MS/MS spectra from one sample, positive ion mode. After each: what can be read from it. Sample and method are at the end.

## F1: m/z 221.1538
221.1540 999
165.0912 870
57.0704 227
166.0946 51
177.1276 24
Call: Ion C14H21O2+, likely [M+H]+ of C14H20O2; structure open. Confidence 0.93. RT = 231 s.
Annotated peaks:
- 57.0704 = C4H9+ (C10H12O2 lost)
- 165.0912 = C10H13O2+ (C4H8 lost)
- 221.1540 = C14H21O2+ (precursor)
Structure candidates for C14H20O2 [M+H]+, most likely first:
- 2,6-Di-tert-butyl-1,4-benzoquinone, CC(C)(C)C1=CC(=O)C=C(C(C)(C)C)C1=O, p=0.16
- 1-(3-tert-butyl-4-hydroxy-5-methylphenyl)propan-2-one, CC(=O)Cc1cc(C)c(O)c(C(C)(C)C)c1, p=0.07
- CC(C)(C)C1=CC(=O)C(C(C)(C)C)=CC1=O, p=0.04
- 2,2,5,7,8-Pentamethyl-6-chromanol, Cc1c(C)c2c(c(C)c1O)CCC(C)(C)O2, p=0.04
- not listed, p=0.69

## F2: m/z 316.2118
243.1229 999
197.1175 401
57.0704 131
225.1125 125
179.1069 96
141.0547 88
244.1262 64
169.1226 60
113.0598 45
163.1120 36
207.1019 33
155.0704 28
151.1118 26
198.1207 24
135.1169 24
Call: Ion C16H30NO5+, likely [M+NH4]+ of C16H26O5; structure open. Confidence 0.97. RT = 234 s.
Annotated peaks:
- 57.0704 = C4H9+
- 113.0598 = C6H9O2+
- 141.0547 = C7H9O3+ (C9H21NO2 lost)
- 169.1226 = C10H17O2+ (C6H13NO3 lost)
- 197.1175 = C11H17O3+ (C5H13NO2 lost)
- 243.1229 = C12H19O5+ (C4H11N lost)

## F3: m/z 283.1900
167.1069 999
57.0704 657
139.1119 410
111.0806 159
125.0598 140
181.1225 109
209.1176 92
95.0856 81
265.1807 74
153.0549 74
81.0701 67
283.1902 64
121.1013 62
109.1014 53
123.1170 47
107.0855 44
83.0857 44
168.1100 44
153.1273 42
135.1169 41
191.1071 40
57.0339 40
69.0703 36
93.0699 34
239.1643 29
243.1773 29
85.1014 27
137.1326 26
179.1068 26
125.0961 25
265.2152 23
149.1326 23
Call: Ion formula C16H27O4+; adduct and structure open. Confidence 0.99. RT = 238 s.
Annotated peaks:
- 57.0704 = C4H9+
- 81.0701 = C6H9+
- 83.0857 = C6H11+
- 95.0856 = C7H11+ (C9H16O4 lost)
- 107.0855 = C8H11+ (C8H16O4 lost)
- 109.1014 = C8H13+ (C8H14O4 lost)
- 111.0806 = C7H11O+ (C9H16O3 lost)
- 121.1013 = C9H13+ (C7H14O4 lost)
- 123.1170 = C9H15+ (C7H12O4 lost)
- 125.0598 = C7H9O2+ (C9H18O2 lost)
- 135.1169 = C10H15+ (C6H12O4 lost)
- 139.1119 = C9H15O+ (C7H12O3 lost)
- 153.0549 = C8H9O3+ (C8H18O lost)
- 153.1273 = C10H17O+ (C6H10O3 lost)
- 167.1069 = C10H15O2+ (C6H12O2 lost)
- 181.1225 = C11H17O2+ (C5H10O2 lost)
- 209.1176 = C12H17O3+ (C4H10O lost)
- 265.1807 = C16H25O3+ (H2O lost)
- 283.1902 = C16H27O4+ (precursor)

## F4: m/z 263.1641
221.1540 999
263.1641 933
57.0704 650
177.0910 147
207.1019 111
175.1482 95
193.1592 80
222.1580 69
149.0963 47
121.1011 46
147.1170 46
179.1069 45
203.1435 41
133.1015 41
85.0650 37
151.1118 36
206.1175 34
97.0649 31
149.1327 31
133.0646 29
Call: Ion formula C16H23O3+; adduct and structure open. Confidence 0.99. RT = 244 s.
Annotated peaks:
- 57.0704 = C4H9+
- 121.1011 = C9H13+ (C7H10O3 lost)
- 133.1015 = C10H13+ (C6H10O3 lost)
- 147.1170 = C11H15+ (C5H8O3 lost)
- 149.0963 = C10H13O+ (C6H10O2 lost)
- 175.1482 = C13H19+ (C3H4O3 lost)
- 177.0910 = C11H13O2+ (C5H10O lost)
- 179.1069 = C11H15O2+ (C5H8O lost)
- 193.1592 = C13H21O+ (C3H2O2 lost)
- 203.1435 = C14H19O+ (C2H4O2 lost)
- 207.1019 = C12H15O3+ (C4H8 lost)
- 221.1540 = C14H21O2+ (C2H2O lost)
- 263.1641 = C16H23O3+ (precursor)

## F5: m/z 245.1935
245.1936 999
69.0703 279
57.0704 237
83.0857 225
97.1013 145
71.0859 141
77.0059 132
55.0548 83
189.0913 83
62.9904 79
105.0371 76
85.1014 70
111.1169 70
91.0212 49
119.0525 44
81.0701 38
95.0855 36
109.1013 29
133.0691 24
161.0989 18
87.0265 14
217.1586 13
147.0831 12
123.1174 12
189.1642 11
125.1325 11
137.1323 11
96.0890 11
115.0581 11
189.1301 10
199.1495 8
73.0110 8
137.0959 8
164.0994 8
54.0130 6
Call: Ion C14H29OS+, likely [M+H]+ of C14H28OS; structure open. Confidence 0.80. RT = 247 s.
Annotated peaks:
- 55.0548 = C4H7+ (C10H22OS lost)
- 57.0704 = C4H9+ (C10H20OS lost)
- 62.9904 = CH3OS+ (C13H26 lost)
- 69.0703 = C5H9+ (C9H20OS lost)
- 71.0859 = C5H11+ (C9H18OS lost)
- 77.0059 = C2H5OS+ (C12H24 lost)
- 81.0701 = C6H9+ (C8H20OS lost)
- 83.0857 = C6H11+ (C8H18OS lost)
- 85.1014 = C6H13+ (C8H16OS lost)
- 87.0265 = C4H7S+ (C10H22O lost)
- 91.0212 = C3H7OS+ (C11H22 lost)
- 95.0855 = C7H11+ (C7H18OS lost)
- 97.1013 = C7H13+ (C7H16OS lost)
- 105.0371 = C4H9OS+ (C10H20 lost)
- 109.1013 = C8H13+ (C6H16OS lost)
- 111.1169 = C8H15+ (C6H14OS lost)
- 119.0525 = C5H11OS+ (C9H18 lost)
- 123.1174 = C9H15+ (C5H14OS lost)
- 133.0691 = C6H13OS+ (C8H16 lost)
- 147.0831 = C7H15OS+ (C7H14 lost)
- 161.0989 = C8H17OS+ (C6H12 lost)
- 245.1936 = C14H29OS+ (precursor)

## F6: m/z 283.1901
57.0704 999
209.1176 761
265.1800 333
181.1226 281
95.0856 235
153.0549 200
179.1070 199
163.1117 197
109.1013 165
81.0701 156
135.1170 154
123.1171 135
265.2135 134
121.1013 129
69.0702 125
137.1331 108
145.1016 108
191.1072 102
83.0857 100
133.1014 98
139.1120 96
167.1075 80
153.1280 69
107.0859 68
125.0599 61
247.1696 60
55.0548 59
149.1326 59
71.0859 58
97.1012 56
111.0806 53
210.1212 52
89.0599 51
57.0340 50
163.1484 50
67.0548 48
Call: Ion formula C16H27O4+; adduct and structure open. Confidence 1.00. RT = 249 s.
Annotated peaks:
- 55.0548 = C4H7+
- 57.0340 = C3H5O+
- 57.0704 = C4H9+
- 67.0548 = C5H7+
- 69.0702 = C5H9+
- 71.0859 = C5H11+
- 81.0701 = C6H9+
- 83.0857 = C6H11+
- 95.0856 = C7H11+ (C9H16O4 lost)
- 97.1012 = C7H13+ (C9H14O4 lost)
- 107.0859 = C8H11+ (C8H16O4 lost)
- 109.1013 = C8H13+ (C8H14O4 lost)
- 111.0806 = C7H11O+ (C9H16O3 lost)
- 121.1013 = C9H13+ (C7H14O4 lost)
- 123.1171 = C9H15+ (C7H12O4 lost)
- 125.0599 = C7H9O2+ (C9H18O2 lost)
- 133.1014 = C10H13+ (C6H14O4 lost)
- 135.1170 = C10H15+ (C6H12O4 lost)
- 137.1331 = C10H17+ (C6H10O4 lost)
- 139.1120 = C9H15O+ (C7H12O3 lost)
- 145.1016 = C11H13+ (C5H14O4 lost)
- 149.1326 = C11H17+ (C5H10O4 lost)
- 153.0549 = C8H9O3+ (C8H18O lost)
- 153.1280 = C10H17O+ (C6H10O3 lost)
- 163.1117 = C11H15O+ (C5H12O3 lost)
- 163.1484 = C12H19+ (C4H8O4 lost)
- 167.1075 = C10H15O2+ (C6H12O2 lost)
- 179.1070 = C11H15O2+ (C5H12O2 lost)
- 181.1226 = C11H17O2+ (C5H10O2 lost)
- 209.1176 = C12H17O3+ (C4H10O lost)
- 247.1696 = C16H23O2+ (2 H2O lost)
- 265.1800 = C16H25O3+ (H2O lost)

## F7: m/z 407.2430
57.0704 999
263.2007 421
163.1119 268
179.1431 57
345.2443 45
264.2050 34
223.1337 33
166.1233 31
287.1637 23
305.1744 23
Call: Ion formula probably C23H35O6+. Confidence 0.69. RT = 259 s.
Annotated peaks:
- 57.0704 = C4H9+
- 163.1119 = C11H15O+
- 179.1431 = C12H19O+
- 263.2007 = C17H27O2+ (C6H8O4 lost)
- 345.2443 = C22H33O3+ (CH2O3 lost)

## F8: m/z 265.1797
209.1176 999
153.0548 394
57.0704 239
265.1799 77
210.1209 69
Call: Ion formula C16H25O3+; adduct and structure open. Confidence 1.00. RT = 267 s.
Annotated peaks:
- 57.0704 = C4H9+
- 153.0548 = C8H9O3+ (C8H16 lost)
- 209.1176 = C12H17O3+ (C4H8 lost)
- 265.1799 = C16H25O3+ (precursor)

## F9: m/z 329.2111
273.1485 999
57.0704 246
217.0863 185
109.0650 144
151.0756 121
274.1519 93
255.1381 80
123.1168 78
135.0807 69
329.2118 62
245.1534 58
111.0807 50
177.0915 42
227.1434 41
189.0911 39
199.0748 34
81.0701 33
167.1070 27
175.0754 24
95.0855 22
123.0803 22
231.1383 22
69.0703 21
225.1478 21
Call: Ion formula C21H29O3+; adduct and structure open. Confidence 0.99. RT = 270 s.
Annotated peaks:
- 57.0704 = C4H9+
- 109.0650 = C7H9O+
- 111.0807 = C7H11O+
- 123.1168 = C9H15+
- 135.0807 = C9H11O+ (C12H18O2 lost)
- 151.0756 = C9H11O2+ (C12H18O lost)
- 177.0915 = C11H13O2+ (C10H16O lost)
- 217.0863 = C13H13O3+ (C8H16 lost)
- 227.1434 = C16H19O+ (C5H10O2 lost)
- 245.1534 = C16H21O2+ (C5H8O lost)
- 255.1381 = C17H19O2+ (C4H10O lost)
- 273.1485 = C17H21O3+ (C4H8 lost)
- 329.2118 = C21H29O3+ (precursor)

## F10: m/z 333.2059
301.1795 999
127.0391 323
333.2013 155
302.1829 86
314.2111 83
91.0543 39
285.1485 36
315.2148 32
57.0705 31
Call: Ion C20H29O4+, likely [M+H]+ of C20H28O4; structure open. Confidence 0.98. RT = 271 s.
Annotated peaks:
- 127.0391 = C6H7O3+
- 301.1795 = C19H25O3+ (CH4O lost)

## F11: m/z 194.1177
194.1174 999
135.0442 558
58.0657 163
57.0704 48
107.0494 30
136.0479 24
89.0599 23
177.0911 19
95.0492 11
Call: Ion C11H16NO2+, likely [M]+ of C11H16NO2; structure open. Confidence 0.87. RT = 274 s.
Annotated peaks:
- 57.0704 = C4H9+ (C7H7NO2 lost)
- 58.0657 = C3H8N+ (C8H8O2 lost)
- 107.0494 = C7H7O+ (C4H9NO lost)
- 135.0442 = C8H7O2+ (C3H9N lost)
- 194.1174 = C11H16NO2+ (precursor)
Structure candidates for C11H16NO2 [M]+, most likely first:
- (4-carboxyphenyl)methyl-trimethylazanium, C[N+](C)(C)Cc1ccc(C(=O)O)cc1, p=0.57
- (3-carboxyphenyl)methyl-trimethylazanium, C[N+](C)(C)Cc1cccc(C(=O)O)c1, p=0.06
- not listed, p=0.37

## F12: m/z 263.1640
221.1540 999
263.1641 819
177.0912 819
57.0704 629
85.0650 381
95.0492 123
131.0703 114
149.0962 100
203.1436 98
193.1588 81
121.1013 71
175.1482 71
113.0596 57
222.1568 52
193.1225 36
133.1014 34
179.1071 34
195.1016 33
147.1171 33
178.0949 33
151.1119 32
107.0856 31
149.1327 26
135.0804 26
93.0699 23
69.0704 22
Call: Ion formula C16H23O3+; adduct and structure open. Confidence 0.99. RT = 281 s.
Annotated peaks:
- 57.0704 = C4H9+
- 85.0650 = C5H9O+ (C11H14O2 lost)
- 95.0492 = C6H7O+ (C10H16O2 lost)
- 113.0596 = C6H9O2+ (C10H14O lost)
- 121.1013 = C9H13+ (C7H10O3 lost)
- 131.0703 = C6H11O3+ (C10H12 lost)
- 149.0962 = C10H13O+ (C6H10O2 lost)
- 175.1482 = C13H19+ (C3H4O3 lost)
- 177.0912 = C11H13O2+ (C5H10O lost)
- 193.1588 = C13H21O+ (C3H2O2 lost)
- 203.1436 = C14H19O+ (C2H4O2 lost)
- 221.1540 = C14H21O2+ (C2H2O lost)
- 263.1641 = C16H23O3+ (precursor)

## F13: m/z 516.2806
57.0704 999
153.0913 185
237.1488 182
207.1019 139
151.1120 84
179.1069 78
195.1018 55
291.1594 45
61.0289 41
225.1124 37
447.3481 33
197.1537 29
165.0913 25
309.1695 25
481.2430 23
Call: Ion C25H42NO10+, likely [M+NH4]+ of C25H38O10; structure open. Confidence 0.96. RT = 281 s.
Annotated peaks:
- 57.0704 = C4H9+
- 61.0289 = C2H5O2+
- 151.1120 = C10H15O+
- 153.0913 = C9H13O2+
- 179.1069 = C11H15O2+
- 195.1018 = C11H15O3+
- 207.1019 = C12H15O3+
- 237.1488 = C14H21O3+
- 291.1594 = C17H23O4+

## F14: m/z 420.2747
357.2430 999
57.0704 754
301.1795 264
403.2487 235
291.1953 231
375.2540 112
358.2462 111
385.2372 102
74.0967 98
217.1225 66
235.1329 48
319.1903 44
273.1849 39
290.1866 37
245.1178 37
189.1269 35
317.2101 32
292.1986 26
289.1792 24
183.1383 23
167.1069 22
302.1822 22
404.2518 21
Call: Ion formula C24H38NO5+; adduct and structure open. Confidence 0.99. RT = 284 s.
Annotated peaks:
- 57.0704 = C4H9+
- 217.1225 = C14H17O2+
- 235.1329 = C14H19O3+ (C10H19NO2 lost)
- 291.1953 = C18H27O3+ (C6H11NO2 lost)
- 301.1795 = C19H25O3+ (C5H13NO2 lost)
- 319.1903 = C19H27O4+ (C5H11NO lost)
- 357.2430 = C23H33O3+ (CH5NO2 lost)
- 375.2540 = C23H35O4+ (CH3NO lost)
- 385.2372 = C24H33O4+ (H2O + NH3 lost)
- 403.2487 = C24H35O5+ (NH3 lost)

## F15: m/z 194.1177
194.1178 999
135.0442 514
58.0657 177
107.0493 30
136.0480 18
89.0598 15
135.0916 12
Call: Ion C11H16NO2+, likely [M]+ of C11H16NO2; structure open. Confidence 0.88. RT = 289 s.
Annotated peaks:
- 58.0657 = C3H8N+ (C8H8O2 lost)
- 107.0493 = C7H7O+ (C4H9NO lost)
- 135.0442 = C8H7O2+ (C3H9N lost)
- 194.1178 = C11H16NO2+ (precursor)
Structure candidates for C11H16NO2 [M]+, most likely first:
- (4-carboxyphenyl)methyl-trimethylazanium, C[N+](C)(C)Cc1ccc(C(=O)O)cc1, p=0.57
- (3-carboxyphenyl)methyl-trimethylazanium, C[N+](C)(C)Cc1cccc(C(=O)O)c1, p=0.06
- not listed, p=0.37

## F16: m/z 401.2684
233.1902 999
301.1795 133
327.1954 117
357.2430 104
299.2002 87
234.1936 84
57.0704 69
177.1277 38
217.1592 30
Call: Ion C25H37O4+, likely [M+H]+ of C25H36O4; structure open. Confidence 0.87. RT = 292 s.
Annotated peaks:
- 57.0704 = C4H9+
- 233.1902 = C16H25O+ (C9H12O3 lost)
- 299.2002 = C20H27O2+ (C5H10O2 lost)
- 301.1795 = C19H25O3+ (C6H12O lost)
- 327.1954 = C21H27O3+ (C4H10O lost)
- 357.2430 = C23H33O3+ (C2H4O lost)

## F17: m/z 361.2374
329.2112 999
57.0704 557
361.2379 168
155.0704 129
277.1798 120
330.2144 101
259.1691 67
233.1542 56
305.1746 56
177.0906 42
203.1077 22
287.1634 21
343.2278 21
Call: Ion formula C22H33O4+; adduct and structure open. Confidence 1.00. RT = 296 s.
Annotated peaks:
- 57.0704 = C4H9+
- 155.0704 = C8H11O3+
- 177.0906 = C11H13O2+ (C11H20O2 lost)
- 233.1542 = C15H21O2+ (C7H12O2 lost)
- 259.1691 = C17H23O2+ (C5H10O2 lost)
- 277.1798 = C17H25O3+ (C5H8O lost)
- 305.1746 = C18H25O4+ (C4H8 lost)
- 329.2112 = C21H29O3+ (CH4O lost)
- 361.2379 = C22H33O4+ (precursor)

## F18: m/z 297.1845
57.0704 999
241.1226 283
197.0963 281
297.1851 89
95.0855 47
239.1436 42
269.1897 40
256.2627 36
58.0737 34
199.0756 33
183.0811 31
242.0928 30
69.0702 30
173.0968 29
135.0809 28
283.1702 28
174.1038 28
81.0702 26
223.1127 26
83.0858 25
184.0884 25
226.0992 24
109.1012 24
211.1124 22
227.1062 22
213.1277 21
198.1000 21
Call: Ion formula probably C20H25O2+. Confidence 0.72. RT = 300 s.
Annotated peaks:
- 57.0704 = C4H9+
- 95.0855 = C7H11+
- 197.0963 = C14H13O+ (C6H12O lost)
- 239.1436 = C17H19O+ (C3H6O lost)
- 241.1226 = C16H17O2+ (C4H8 lost)
- 269.1897 = C19H25O+ (CO lost)
- 297.1851 = C20H25O2+ (precursor)

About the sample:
Source given for the study: environmental samples
Acquired on: Q Exactive
Study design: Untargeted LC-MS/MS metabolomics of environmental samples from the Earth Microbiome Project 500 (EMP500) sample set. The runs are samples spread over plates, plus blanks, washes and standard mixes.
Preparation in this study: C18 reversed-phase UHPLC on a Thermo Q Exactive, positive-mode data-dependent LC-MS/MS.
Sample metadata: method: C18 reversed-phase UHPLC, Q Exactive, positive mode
Title: EMP 500 Metabolomics
